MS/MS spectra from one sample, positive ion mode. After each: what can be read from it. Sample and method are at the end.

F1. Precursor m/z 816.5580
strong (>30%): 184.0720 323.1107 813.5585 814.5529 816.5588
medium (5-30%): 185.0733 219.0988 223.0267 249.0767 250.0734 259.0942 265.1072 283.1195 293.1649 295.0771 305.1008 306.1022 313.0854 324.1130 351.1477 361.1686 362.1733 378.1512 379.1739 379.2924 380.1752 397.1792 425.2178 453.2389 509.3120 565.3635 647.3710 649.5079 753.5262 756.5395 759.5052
Level 4: C47H79NO8P+. Elutes at 10.8 min.
Peak formulas, by exact mass: 647.3710 C36H56O8P+ | 565.3635 C32H54O6P+ | 453.2389 C24H38O6P+ | 313.0854 C21H13O3+ | 265.1072 C14H17O5+ | 249.0767 C13H13O5+

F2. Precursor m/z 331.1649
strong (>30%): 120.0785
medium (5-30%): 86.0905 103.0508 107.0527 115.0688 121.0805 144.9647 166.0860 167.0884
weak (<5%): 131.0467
Composition C18H23N2O4+; not identified further. Likely class: Carboxylic acids and derivatives. Elutes at 1.0 min.
Possible structures for C9H11NO2 [2M+H]+ (probability): 0.30 Phenylalanine, NC(Cc1ccccc1)C(=O)O | 0.70 other
Peak formulas, by exact mass: 166.0860 C9H12NO2+ | 103.0508 C3H7N2O2+

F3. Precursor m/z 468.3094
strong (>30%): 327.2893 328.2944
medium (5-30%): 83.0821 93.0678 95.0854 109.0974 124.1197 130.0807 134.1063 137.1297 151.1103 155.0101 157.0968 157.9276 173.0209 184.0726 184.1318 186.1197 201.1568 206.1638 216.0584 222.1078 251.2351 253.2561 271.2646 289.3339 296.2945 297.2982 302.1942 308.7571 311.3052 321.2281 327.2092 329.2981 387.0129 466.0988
Composition C22H47NO7P+; not identified further. Likely class: Glycerophospholipids. Elutes at 7.0 min.
Peak formulas, by exact mass: 327.2893 C20H39O3+ | 296.2945 C19H38NO+ | 271.2646 C17H35O2+ | 251.2351 C17H31O+ | 184.1318 C10H18NO2+ | 173.0209 C3H10O6P+ | 155.0101 C3H8O5P+ | 151.1103 C10H15O+ | 95.0854 C7H11+

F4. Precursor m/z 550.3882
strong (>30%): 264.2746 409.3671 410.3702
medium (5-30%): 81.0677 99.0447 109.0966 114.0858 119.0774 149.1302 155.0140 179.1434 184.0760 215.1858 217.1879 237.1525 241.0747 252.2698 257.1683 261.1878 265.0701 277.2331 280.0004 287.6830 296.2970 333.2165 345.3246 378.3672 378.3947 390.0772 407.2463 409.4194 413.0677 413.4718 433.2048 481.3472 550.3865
Precursor ion composition C28H57NO7P+; no structure assigned. Elutes at 8.5 min.
Peak formulas, by exact mass: 550.3865 precursor | 409.3671 C26H49O3+ | 333.2165 C17H34O4P+ | 252.2698 C17H34N+ | 179.1434 C12H19O+ | 99.0447 C5H7O2+

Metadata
Study organism: Homo sapiens
MS platform: maXis
Preparation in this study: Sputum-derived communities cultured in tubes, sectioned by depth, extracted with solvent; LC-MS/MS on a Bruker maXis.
Treatment: tobramycin
Material: sputum culture section
Project: 3D WinCF Tubes
Accession: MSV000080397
